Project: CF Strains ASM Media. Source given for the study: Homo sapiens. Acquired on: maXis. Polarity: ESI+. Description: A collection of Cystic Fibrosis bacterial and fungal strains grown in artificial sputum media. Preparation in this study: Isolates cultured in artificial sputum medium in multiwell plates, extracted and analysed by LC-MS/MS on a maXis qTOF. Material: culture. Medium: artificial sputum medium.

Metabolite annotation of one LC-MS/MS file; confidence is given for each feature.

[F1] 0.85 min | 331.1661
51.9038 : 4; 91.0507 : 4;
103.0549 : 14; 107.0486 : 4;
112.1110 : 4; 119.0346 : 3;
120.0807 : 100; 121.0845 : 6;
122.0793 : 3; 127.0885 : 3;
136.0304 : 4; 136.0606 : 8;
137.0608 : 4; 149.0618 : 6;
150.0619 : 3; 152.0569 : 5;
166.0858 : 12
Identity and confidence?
Composition C18H23N2O4+; not identified further. Likely class: Carboxylic acids and derivatives. Confidence 0.96.
Ranked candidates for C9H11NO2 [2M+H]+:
  Phenylalanine, NC(Cc1ccccc1)C(=O)O, p=0.30
  something else, p=0.70
Peak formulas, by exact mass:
  166.0858: C9H12NO2+ (C9H11NO2 lost)
  137.0608: C8H9O2+ (C10H14N2O2 lost)
  136.0606: C4H10NO4+ (C14H13N lost)
  120.0807: C8H10N+
  107.0486: C7H7O+
  103.0549: C8H7+

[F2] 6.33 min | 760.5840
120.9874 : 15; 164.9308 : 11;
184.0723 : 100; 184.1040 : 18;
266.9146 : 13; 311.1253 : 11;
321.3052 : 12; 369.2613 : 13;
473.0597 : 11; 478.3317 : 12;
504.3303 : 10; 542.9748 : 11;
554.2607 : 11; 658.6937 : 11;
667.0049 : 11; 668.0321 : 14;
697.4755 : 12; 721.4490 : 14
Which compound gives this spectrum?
[M+H]+ of PC 34:1, C42H82NO8P (rule-based lipid annotation).
Peak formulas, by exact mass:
  478.3317: C24H49NO6P+
  369.2613: C21H37O5+
  184.0723: C5H15NO4P+

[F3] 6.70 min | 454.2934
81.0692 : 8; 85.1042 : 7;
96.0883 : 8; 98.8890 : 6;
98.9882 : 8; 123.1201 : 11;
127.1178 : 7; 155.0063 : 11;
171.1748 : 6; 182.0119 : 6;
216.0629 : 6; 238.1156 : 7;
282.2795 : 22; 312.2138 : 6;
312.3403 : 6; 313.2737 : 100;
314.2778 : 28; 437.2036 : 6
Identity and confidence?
Lipid: LPE 16:0 (C21H44NO7P, [M+H]+).
Peak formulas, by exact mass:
  313.2737: C19H37O3+ (C2H8NO4P lost)
  282.2795: C18H36NO+ (C3H9O6P lost)
  216.0629: C5H15NO6P+
  171.1748: C11H23O+
  81.0692: C6H9+

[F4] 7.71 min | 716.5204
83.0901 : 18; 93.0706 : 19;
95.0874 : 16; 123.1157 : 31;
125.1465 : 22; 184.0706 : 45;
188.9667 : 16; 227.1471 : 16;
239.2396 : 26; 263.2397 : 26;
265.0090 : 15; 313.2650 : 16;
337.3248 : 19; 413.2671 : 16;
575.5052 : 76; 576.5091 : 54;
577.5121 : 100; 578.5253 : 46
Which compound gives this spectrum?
Composition C39H75NO8P+; not identified further. Likely class: Glycerophospholipids. Confidence 0.94.
Peak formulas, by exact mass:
  576.5091: C33H71NO4P+ (C6H4O4 lost)
  575.5052: C37H67O4+ (C2H8NO4P lost)
  413.2671: C19H42O7P+
  265.0090: C8H10O8P+
  123.1157: C9H15+
  93.0706: C7H9+

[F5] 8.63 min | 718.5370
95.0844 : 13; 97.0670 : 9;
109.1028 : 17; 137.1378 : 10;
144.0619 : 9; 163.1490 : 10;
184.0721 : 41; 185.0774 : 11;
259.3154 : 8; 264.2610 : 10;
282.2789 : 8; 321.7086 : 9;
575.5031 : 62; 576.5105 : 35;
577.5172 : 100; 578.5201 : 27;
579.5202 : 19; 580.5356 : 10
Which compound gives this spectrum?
Composition C39H77NO8P+; not identified further. Likely class: Glycerophospholipids. Confidence 0.99.
Peak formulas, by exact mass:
  577.5172: C37H69O4+ (C2H8NO4P lost)
  576.5105: C33H71NO4P+ (C6H6O4 lost)
  575.5031: C37H67O4+ (C2H10NO4P lost)
  282.2789: C18H36NO+
  184.0721: C5H15NO4P+
  163.1490: C12H19+
  95.0844: C7H11+

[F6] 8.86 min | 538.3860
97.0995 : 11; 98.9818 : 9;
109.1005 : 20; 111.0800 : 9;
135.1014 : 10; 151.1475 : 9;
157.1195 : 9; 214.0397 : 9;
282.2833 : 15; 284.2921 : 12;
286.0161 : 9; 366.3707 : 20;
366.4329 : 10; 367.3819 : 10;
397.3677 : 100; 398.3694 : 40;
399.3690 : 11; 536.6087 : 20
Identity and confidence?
LPE 22:0, C27H56NO7P, [M+H]+; lysophosphatidylethanolamine by its class-specific fragments.
Peak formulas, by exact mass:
  397.3677: C25H49O3+ (C2H8NO4P lost)
  366.3707: C24H48NO+ (C3H9O6P lost)
  151.1475: C11H19+
  135.1014: C6H15O3+
  111.0800: C7H11O+
  109.1005: C8H13+

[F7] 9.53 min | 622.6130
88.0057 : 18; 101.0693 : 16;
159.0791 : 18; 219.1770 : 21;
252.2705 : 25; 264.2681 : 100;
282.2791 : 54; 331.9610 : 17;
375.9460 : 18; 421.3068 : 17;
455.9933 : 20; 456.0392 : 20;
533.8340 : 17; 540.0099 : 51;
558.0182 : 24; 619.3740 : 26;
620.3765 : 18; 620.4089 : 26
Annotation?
[M+H]+ of Cer 18:1;O2/22:0, C40H79NO3 (rule-based lipid annotation).
Peak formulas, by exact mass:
  282.2791: C18H36NO+
  264.2681: C18H34N+
  252.2705: C17H34N+

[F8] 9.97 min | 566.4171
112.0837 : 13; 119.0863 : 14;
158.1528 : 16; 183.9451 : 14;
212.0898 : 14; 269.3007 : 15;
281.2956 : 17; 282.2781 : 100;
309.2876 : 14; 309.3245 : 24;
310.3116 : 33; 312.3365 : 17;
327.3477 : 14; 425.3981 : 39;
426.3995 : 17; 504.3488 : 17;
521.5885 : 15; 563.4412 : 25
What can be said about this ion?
Lipid: LPE 24:0 (C29H60NO7P, [M+H]+). The spectrum gives chain length, not branching or attachment site.
Peak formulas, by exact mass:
  504.3488: C26H51NO6P+ (C3H10O lost)
  425.3981: C27H53O3+ (C2H8NO4P lost)
  310.3116: C20H40NO+
  282.2781: C18H36NO+
  158.1528: C9H20NO+
  119.0863: C9H11+

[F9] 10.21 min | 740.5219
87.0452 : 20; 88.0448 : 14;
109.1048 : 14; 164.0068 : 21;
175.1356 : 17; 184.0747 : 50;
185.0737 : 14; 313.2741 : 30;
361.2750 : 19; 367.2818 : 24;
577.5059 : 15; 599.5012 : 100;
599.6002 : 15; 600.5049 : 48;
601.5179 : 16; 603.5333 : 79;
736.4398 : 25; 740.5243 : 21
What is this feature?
Composition C41H75NO8P+; not identified further. Likely class: Glycerophospholipids. Confidence 0.98.
Peak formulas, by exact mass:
  740.5243: C41H75NO8P+ precursor
  603.5333: C39H71O4+ (C2H4NO4P lost)
  601.5179: C39H69O4+ (C2H6NO4P lost)
  599.5012: C39H67O4+ (C2H8NO4P lost)
  367.2818: C22H39O4+
  361.2750: C23H37O3+
  313.2741: C19H37O3+
  87.0452: C4H7O2+

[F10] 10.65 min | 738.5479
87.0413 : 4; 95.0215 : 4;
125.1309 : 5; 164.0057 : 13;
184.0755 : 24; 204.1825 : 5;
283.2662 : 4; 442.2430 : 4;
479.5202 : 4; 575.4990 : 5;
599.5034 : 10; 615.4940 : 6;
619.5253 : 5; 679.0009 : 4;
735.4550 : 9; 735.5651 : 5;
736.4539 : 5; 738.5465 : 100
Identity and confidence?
Lipid: PC O-34:5 (C42H76NO7P, [M+H]+).
Peak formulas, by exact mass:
  738.5465: C42H77NO7P+ precursor
  599.5034: C39H67O4+ (C3H10NO3P lost)
  479.5202: C33H67O+
  184.0755: C12H10NO+

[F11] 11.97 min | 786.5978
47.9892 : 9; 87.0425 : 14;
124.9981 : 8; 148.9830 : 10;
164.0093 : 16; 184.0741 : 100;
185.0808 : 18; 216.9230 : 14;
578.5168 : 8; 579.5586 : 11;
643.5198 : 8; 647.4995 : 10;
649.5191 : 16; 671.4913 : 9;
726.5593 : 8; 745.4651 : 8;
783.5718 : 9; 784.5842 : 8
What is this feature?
PC 36:2, C44H84NO8P, [M+H]+; phosphatidylcholine by its class-specific fragments.
Peak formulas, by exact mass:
  647.4995: C36H72O7P+ (C8H13NO lost)
  578.5168: C36H68NO4+
  185.0808: C9H13O4+
  184.0741: C5H15NO4P+

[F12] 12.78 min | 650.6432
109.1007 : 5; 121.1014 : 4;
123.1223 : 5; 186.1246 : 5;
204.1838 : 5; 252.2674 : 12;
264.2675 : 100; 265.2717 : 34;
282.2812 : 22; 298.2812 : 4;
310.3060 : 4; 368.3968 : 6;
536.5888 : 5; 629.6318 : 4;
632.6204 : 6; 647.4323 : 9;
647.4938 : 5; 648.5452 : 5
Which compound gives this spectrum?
Level 3: Cer 18:1;O2/24:0 | C42H83NO3 | [M+H]+. Double-bond positions are not determined.
Peak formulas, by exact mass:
  282.2812: C18H36NO+
  264.2675: C18H34N+
  252.2674: C17H34N+
  121.1014: C9H13+
  109.1007: C8H13+

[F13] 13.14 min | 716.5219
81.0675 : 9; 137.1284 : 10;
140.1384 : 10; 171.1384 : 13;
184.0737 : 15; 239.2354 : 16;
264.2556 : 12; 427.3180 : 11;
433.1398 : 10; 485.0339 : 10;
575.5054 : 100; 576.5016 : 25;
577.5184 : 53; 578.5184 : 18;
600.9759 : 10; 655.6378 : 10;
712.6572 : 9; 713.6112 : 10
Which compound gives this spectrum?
Composition C39H75NO8P+; not identified further. Confidence 0.96.
Peak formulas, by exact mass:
  577.5184: C37H69O4+ (C2H6NO4P lost)
  576.5016: C36H66NO4+ (C3H9O4P lost)
  575.5054: C37H67O4+ (C2H8NO4P lost)
  427.3180: C21H48O6P+
  239.2354: C16H31O+
  184.0737: C5H15NO4P+
  171.1384: C10H19O2+

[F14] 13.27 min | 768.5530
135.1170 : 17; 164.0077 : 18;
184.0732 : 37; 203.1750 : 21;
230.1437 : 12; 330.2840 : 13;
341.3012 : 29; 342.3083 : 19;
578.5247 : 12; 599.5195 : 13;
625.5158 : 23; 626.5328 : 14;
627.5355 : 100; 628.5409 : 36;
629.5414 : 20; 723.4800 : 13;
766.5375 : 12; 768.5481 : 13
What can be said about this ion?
Composition C43H79NO8P+; not identified further. Confidence 0.98.
Peak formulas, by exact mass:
  768.5481: C43H79NO8P+ precursor
  627.5355: C41H71O4+ (C2H8NO4P lost)
  578.5247: C33H73NO4P+ (C10H6O4 lost)
  184.0732: C5H15NO4P+
  135.1170: C10H15+
